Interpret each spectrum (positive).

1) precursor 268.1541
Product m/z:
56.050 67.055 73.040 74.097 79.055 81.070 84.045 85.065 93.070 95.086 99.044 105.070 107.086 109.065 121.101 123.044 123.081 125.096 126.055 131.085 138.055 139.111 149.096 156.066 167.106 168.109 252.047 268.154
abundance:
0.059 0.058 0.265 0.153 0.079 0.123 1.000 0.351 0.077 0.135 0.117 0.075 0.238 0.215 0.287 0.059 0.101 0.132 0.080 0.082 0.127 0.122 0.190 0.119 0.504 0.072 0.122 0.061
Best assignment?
Composition C14H22NO4+; not identified further. Estimated probability 0.95. RT = 2.8 min.
Annotated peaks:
  56.050: C3H6N+
  67.055: C5H7+
  74.097: C4H12N+ (loss of C10H10O4)
  79.055: C6H7+ (loss of C8H15NO4)
  81.070: C6H9+ (loss of C8H13NO4)
  84.045: C4H6NO+ (loss of C10H16O3)
  85.065: C5H9O+ (loss of C9H13NO3)
  93.070: C7H9+ (loss of C7H13NO4)
  95.086: C7H11+ (loss of C7H11NO4)
  99.044: C5H7O2+ (loss of C9H15NO2)
  105.070: C8H9+ (loss of C6H13NO4)
  107.086: C8H11+ (loss of C6H11NO4)
  109.065: C7H9O+ (loss of C7H13NO3)
  121.101: C9H13+ (loss of C5H9NO4)
  123.044: C7H7O2+ (loss of C7H15NO2)
  123.081: C8H11O+ (loss of C6H11NO3)
  125.096: C8H13O+ (loss of C6H9NO3)
  126.055: C6H8NO2+ (loss of C8H14O2)
  131.085: C10H11+ (loss of C4H11NO4)
  138.055: C7H8NO2+ (loss of C7H14O2)
  139.111: C9H15O+ (loss of C5H7NO3)
  149.096: C10H13O+ (loss of C4H9NO3)
  156.066: C7H10NO3+ (loss of C7H12O)
  167.106: C10H15O2+ (loss of C4H7NO2)
  268.154: C14H22NO4+ precursor

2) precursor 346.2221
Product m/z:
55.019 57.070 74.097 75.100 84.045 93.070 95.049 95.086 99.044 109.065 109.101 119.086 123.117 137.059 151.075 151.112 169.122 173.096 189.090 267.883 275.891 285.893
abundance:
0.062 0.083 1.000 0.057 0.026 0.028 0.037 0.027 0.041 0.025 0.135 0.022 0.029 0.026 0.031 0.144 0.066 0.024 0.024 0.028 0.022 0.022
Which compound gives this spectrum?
Composition C17H32NO6+; not identified further. Estimated probability 0.95. RT = 2.6 min.
Annotated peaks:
  55.019: C3H3O+
  57.070: C4H9+
  99.044: C5H7O2+
  109.101: C8H13+
  151.112: C10H15O+ (loss of C7H17NO5)
  169.122: C10H17O2+ (loss of C7H15NO4)

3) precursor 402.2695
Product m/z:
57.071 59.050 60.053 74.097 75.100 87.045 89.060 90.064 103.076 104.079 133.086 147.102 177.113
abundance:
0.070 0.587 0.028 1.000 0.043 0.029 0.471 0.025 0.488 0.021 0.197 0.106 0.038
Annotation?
Composition C17H40NO9+; not identified further. Estimated probability 0.97. RT = 2.4 min.
Annotated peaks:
  57.071: C4H9+
  59.050: C3H7O+
  89.060: C4H9O2+
  103.076: C5H11O2+
  133.086: C6H13O3+
  147.102: C7H15O3+

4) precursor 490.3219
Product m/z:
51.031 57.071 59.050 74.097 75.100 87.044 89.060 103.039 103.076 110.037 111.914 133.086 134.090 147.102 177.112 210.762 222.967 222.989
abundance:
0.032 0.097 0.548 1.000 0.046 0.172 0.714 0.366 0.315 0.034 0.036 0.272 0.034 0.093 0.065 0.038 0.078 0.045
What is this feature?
Composition C21H48NO11+; not identified further. Estimated probability 0.92. RT = 2.5 min.
Annotated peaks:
  57.071: C4H9+
  59.050: C3H7O+
  87.044: C4H7O2+
  89.060: C4H9O2+
  103.039: C4H7O3+
  103.076: C5H11O2+
  133.086: C6H13O3+
  147.102: C7H15O3+
  177.112: C8H17O4+

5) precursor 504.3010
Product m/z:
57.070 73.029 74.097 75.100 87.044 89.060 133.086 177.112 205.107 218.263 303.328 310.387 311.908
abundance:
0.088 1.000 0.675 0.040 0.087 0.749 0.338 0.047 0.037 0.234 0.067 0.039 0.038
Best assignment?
Composition C21H46NO12+; not identified further. Estimated probability 0.97. RT = 2.9 min.
Annotated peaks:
  57.070: C4H9+
  73.029: C3H5O2+
  87.044: C4H7O2+
  89.060: C4H9O2+
  133.086: C6H13O3+
  177.112: C8H17O4+

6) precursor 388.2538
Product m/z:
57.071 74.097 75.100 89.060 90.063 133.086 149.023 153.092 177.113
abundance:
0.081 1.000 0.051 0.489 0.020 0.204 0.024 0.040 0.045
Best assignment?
Composition C16H38NO9+; not identified further. Estimated probability 0.91. RT = 1.9 min.
Annotated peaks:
  57.071: C4H9+
  89.060: C4H9O2+
  133.086: C6H13O3+
  177.113: C8H17O4+

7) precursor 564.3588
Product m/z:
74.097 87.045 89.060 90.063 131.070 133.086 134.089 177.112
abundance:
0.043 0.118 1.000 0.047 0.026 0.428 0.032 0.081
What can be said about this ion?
Formula C24H50O13, ion [M+NH4]+. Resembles dodecaethylene glycol (OCCOCCOCCOCCOCCOCCOCCOCCOCCOCCOCCOCCO) but not peak for peak; possibly an isomer. RT = 2.7 min.
Annotated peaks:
  87.045: C4H7O2+
  89.060: C4H9O2+
  131.070: C6H11O3+
  133.086: C6H13O3+
  177.112: C8H17O4+

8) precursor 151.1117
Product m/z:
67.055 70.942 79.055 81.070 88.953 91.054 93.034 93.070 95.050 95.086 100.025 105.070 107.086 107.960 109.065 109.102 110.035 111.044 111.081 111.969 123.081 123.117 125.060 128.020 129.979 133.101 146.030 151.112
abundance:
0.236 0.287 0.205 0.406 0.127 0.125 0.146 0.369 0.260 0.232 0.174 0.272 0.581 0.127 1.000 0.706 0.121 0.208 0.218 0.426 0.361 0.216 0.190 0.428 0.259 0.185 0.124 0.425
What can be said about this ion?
Composition C10H15O+; not identified further. Estimated probability 1.00. RT = 2.7 min.
Annotated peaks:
  67.055: C5H7+ (loss of C5H8O)
  79.055: C6H7+ (loss of C4H8O)
  81.070: C6H9+ (loss of C4H6O)
  91.054: C7H7+ (loss of C3H8O)
  93.034: C6H5O+ (loss of C4H10)
  93.070: C7H9+ (loss of C3H6O)
  95.050: C6H7O+ (loss of C4H8)
  95.086: C7H11+ (loss of C3H4O)
  105.070: C8H9+ (loss of C2H6O)
  107.086: C8H11+ (loss of C2H4O)
  109.065: C7H9O+ (loss of C3H6)
  109.102: C8H13+ (loss of C2H2O)
  111.081: C7H11O+ (loss of C3H4)
  123.081: C8H11O+ (loss of C2H4)
  123.117: C9H15+ (loss of CO)
  133.101: C10H13+ (loss of H2O)
  151.112: C10H15O+ precursor

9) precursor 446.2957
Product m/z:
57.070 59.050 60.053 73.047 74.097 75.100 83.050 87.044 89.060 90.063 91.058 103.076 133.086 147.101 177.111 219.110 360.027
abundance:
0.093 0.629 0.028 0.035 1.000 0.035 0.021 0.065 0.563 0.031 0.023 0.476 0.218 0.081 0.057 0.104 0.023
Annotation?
Composition C19H44NO10+; not identified further. Likely class: Organooxygen compounds. Estimated probability 0.99. RT = 2.1 min.
Annotated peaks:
  57.070: C4H9+
  59.050: C3H7O+
  87.044: C4H7O2+
  89.060: C4H9O2+
  103.076: C5H11O2+
  133.086: C6H13O3+
  147.101: C7H15O3+

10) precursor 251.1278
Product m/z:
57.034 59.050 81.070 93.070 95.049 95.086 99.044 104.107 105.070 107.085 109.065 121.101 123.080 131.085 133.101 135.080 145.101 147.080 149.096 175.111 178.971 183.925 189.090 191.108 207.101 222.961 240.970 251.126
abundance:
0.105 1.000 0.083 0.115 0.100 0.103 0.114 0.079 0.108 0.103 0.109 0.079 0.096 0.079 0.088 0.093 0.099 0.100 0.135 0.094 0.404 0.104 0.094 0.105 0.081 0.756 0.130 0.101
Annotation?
Composition C14H19O4+; not identified further. Estimated probability 0.90. RT = 2.3 min.
Annotated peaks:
  57.034: C3H5O+ (loss of C11H14O3)
  59.050: C3H7O+ (loss of C11H12O3)
  81.070: C6H9+ (loss of C8H10O4)
  93.070: C7H9+ (loss of C7H10O4)
  95.049: C6H7O+ (loss of C8H12O3)
  95.086: C7H11+ (loss of C7H8O4)
  99.044: C5H7O2+ (loss of C9H12O2)
  105.070: C8H9+ (loss of C6H10O4)
  107.085: C8H11+ (loss of C6H8O4)
  109.065: C7H9O+ (loss of C7H10O3)
  121.101: C9H13+ (loss of C5H6O4)
  123.080: C8H11O+ (loss of C6H8O3)
  131.085: C10H11+ (loss of C4H8O4)
  133.101: C10H13+ (loss of C4H6O4)
  135.080: C9H11O+ (loss of C5H8O3)
  145.101: C11H13+ (loss of C3H6O4)
  147.080: C10H11O+ (loss of C4H8O3)
  149.096: C10H13O+ (loss of C4H6O3)
  175.111: C12H15O+ (loss of C2H4O3)
  191.108: C12H15O2+ (loss of C2H4O2)
  251.126: C14H19O4+ precursor

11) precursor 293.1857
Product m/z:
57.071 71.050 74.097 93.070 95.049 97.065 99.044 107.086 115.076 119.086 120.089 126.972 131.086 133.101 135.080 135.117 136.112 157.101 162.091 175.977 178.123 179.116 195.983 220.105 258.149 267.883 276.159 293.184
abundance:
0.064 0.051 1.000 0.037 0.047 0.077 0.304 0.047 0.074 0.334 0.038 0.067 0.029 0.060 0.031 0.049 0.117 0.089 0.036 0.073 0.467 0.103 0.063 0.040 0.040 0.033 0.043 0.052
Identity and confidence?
Ion C16H25N2O3+, likely [M+H]+ of C16H24N2O3; structure open. Estimated probability 0.87. RT = 1.7 min.
Annotated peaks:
  57.071: C4H9+
  71.050: C4H7O+
  74.097: C4H12N+
  95.049: C6H7O+ (loss of C10H18N2O2)
  97.065: C6H9O+ (loss of C10H16N2O2)
  99.044: C5H7O2+ (loss of C11H18N2O)
  107.086: C8H11+ (loss of C8H14N2O3)
  115.076: C6H11O2+ (loss of C10H14N2O)
  119.086: C9H11+ (loss of C7H14N2O3)
  133.101: C10H13+ (loss of C6H12N2O3)
  135.117: C10H15+ (loss of C6H10N2O3)
  136.112: C9H14N+ (loss of C7H11NO3)
  157.101: C12H13+ (loss of C4H12N2O3)
  178.123: C11H16NO+ (loss of C5H9NO2)
  258.149: C16H20NO2+ (loss of H2O + NH3)
  276.159: C16H22NO3+ (loss of NH3)
  293.184: C16H25N2O3+ precursor

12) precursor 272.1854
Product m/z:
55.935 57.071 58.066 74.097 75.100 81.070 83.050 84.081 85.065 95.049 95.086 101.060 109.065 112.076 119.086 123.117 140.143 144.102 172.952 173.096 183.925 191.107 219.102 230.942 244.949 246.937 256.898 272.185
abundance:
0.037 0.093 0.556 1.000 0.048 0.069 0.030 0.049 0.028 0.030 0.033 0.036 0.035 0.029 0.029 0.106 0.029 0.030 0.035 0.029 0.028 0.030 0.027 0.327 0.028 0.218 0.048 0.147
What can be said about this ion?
Composition C14H26NO4+; not identified further. Estimated probability 1.00. RT = 1.6 min.
Annotated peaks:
  57.071: C4H9+
  58.066: C3H8N+
  74.097: C4H12N+ (loss of C10H14O4)
  81.070: C6H9+ (loss of C8H17NO4)
  84.081: C5H10N+ (loss of C9H16O4)
  123.117: C9H15+ (loss of C5H11NO4)
  272.185: C14H26NO4+ precursor

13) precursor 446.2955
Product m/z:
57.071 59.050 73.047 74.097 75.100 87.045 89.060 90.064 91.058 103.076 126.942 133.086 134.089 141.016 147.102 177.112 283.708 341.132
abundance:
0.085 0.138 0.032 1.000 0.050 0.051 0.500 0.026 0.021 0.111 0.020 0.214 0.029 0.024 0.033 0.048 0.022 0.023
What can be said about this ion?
Composition C19H44NO10+; not identified further. Likely class: Organooxygen compounds. Estimated probability 0.99. RT = 2.5 min.
Annotated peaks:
  57.071: C4H9+
  59.050: C3H7O+
  87.045: C4H7O2+
  89.060: C4H9O2+
  103.076: C5H11O2+
  133.086: C6H13O3+
  177.112: C8H17O4+

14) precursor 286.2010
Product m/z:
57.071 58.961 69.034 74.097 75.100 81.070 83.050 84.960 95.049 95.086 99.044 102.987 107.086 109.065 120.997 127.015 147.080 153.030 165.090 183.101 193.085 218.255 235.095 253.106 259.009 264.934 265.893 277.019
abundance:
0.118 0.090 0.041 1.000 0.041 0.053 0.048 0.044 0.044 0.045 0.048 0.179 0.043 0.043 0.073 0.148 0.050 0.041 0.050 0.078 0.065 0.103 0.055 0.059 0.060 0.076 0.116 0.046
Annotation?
Composition C15H28NO4+; not identified further. Estimated probability 0.94. RT = 2.1 min.
Annotated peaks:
  57.071: C4H9+
  69.034: C4H5O+
  74.097: C4H12N+
  81.070: C6H9+
  83.050: C5H7O+
  95.049: C6H7O+ (loss of C9H21NO3)
  95.086: C7H11+ (loss of C8H17NO4)
  99.044: C5H7O2+ (loss of C10H21NO2)
  107.086: C8H11+ (loss of C7H17NO4)
  109.065: C7H9O+ (loss of C8H19NO3)
  147.080: C10H11O+ (loss of C5H17NO3)
  183.101: C10H15O3+ (loss of C5H13NO)

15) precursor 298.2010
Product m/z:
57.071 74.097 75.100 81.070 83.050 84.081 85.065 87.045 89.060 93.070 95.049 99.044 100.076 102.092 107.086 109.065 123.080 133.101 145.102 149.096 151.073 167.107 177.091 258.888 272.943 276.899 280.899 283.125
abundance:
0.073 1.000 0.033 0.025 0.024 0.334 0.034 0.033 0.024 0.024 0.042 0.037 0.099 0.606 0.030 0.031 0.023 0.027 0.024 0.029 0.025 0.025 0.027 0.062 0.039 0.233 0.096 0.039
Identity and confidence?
Composition C16H28NO4+; not identified further. Estimated probability 0.99. RT = 1.6 min.
Annotated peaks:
  57.071: C4H9+
  95.049: C6H7O+

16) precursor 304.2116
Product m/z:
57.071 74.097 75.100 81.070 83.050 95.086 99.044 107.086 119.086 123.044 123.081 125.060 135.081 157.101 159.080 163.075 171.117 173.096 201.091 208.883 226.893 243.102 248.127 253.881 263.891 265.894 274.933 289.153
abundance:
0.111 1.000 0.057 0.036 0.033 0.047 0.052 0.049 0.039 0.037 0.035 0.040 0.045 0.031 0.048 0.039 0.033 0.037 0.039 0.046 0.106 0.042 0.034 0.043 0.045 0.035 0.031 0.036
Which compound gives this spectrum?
Composition C15H30NO5+; not identified further. Estimated probability 0.96. RT = 1.8 min.
Annotated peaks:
  57.071: C4H9+
  95.086: C7H11+
  99.044: C5H7O2+
  107.086: C8H11+ (loss of C7H19NO5)
  135.081: C9H11O+ (loss of C6H19NO4)
  159.080: C11H11O+ (loss of C4H19NO4)

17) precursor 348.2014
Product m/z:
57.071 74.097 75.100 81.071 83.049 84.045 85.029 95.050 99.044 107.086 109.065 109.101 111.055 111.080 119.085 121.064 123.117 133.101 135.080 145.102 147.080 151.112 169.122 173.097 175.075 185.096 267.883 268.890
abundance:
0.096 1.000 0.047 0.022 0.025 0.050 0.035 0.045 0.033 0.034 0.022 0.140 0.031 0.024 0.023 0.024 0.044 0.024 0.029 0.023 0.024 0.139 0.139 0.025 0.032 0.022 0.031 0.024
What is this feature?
Composition C16H30NO7+; not identified further. Estimated probability 0.98. RT = 2.3 min.
Annotated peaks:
  57.071: C4H9+
  95.050: C6H7O+
  109.101: C8H13+
  123.117: C9H15+
  151.112: C10H15O+ (loss of C6H15NO6)
  169.122: C10H17O2+ (loss of C6H13NO5)

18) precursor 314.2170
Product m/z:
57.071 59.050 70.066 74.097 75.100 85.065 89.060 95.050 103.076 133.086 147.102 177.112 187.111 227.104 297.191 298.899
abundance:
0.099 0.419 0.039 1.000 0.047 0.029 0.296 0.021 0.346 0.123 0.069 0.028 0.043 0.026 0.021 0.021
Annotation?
Composition C13H32NO7+; not identified further. Likely class: Organooxygen compounds. Estimated probability 1.00. RT = 1.9 min.
Annotated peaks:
  57.071: C4H9+
  59.050: C3H7O+
  89.060: C4H9O2+
  103.076: C5H11O2+
  133.086: C6H13O3+ (loss of C7H19NO4)
  147.102: C7H15O3+ (loss of C6H17NO4)

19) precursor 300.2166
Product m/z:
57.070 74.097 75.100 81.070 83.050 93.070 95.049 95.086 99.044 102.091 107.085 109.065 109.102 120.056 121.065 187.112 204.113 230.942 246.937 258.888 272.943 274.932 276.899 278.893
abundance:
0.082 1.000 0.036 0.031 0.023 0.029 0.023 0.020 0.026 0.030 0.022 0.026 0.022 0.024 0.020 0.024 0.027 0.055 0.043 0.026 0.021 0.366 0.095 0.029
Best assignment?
Composition C16H30NO4+; not identified further. Estimated probability 0.99. RT = 2.3 min.
Annotated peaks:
  57.070: C4H9+

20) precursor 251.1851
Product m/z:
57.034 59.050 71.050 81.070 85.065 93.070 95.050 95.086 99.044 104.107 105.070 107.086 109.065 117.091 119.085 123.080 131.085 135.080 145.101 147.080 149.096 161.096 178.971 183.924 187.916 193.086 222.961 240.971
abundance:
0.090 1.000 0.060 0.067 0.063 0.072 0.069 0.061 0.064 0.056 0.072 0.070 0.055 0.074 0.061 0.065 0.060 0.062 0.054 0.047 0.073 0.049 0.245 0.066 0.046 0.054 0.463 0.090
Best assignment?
Ion C12H27O5+, likely [M+H]+ of C12H26O5; structure open. Likely class: Organooxygen compounds. Estimated probability 0.95. RT = 2.3 min.
Annotated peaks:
  57.034: C3H5O+ (loss of C9H22O4)
  59.050: C3H7O+ (loss of C9H20O4)
  71.050: C4H7O+ (loss of C8H20O4)
  81.070: C6H9+ (loss of C6H18O5)
  85.065: C5H9O+ (loss of C7H18O4)
  93.070: C7H9+ (loss of C5H18O5)
  95.050: C6H7O+ (loss of C6H20O4)
  95.086: C7H11+ (loss of C5H16O5)
  99.044: C5H7O2+ (loss of C7H20O3)
  105.070: C8H9+ (loss of C4H18O5)
  107.086: C8H11+ (loss of C4H16O5)
  109.065: C7H9O+ (loss of C5H18O4)
  117.091: C6H13O2+ (loss of C6H14O3)
  119.085: C9H11+ (loss of C3H16O5)
  123.080: C8H11O+ (loss of C4H16O4)
  131.085: C10H11+ (loss of C2H16O5)
  135.080: C9H11O+ (loss of C3H16O4)
  149.096: C10H13O+ (loss of C2H14O4)
Chance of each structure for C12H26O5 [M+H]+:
  Tetrapropylene glycol, CC(O)COC(C)COC(C)COC(C)CO: 36%
  none of these: 64%

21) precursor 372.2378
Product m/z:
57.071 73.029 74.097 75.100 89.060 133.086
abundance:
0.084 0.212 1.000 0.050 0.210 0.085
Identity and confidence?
Composition C19H34NO6+; not identified further. Estimated probability 0.97. RT = 2.2 min.
Annotated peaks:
  57.071: C4H9+
  73.029: C3H5O2+
  89.060: C4H9O2+
  133.086: C6H13O3+

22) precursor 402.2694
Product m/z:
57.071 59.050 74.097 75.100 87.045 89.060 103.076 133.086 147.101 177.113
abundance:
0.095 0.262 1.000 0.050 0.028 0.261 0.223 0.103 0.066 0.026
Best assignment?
Composition C17H40NO9+; not identified further. Estimated probability 0.97. RT = 1.8 min.
Annotated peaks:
  57.071: C4H9+
  59.050: C3H7O+
  89.060: C4H9O2+
  103.076: C5H11O2+
  133.086: C6H13O3+
  147.101: C7H15O3+

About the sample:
Source given for the study: environmental samples
Acquired on: Q Exactive HF
Preparation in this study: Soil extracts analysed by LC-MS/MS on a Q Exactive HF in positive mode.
Method: positive mode LC-MS/MS, Q Exactive HF
Setting: forest
Material: forest soil
Study: Tuebingen Forest Soil Meta-Metabolome
Repository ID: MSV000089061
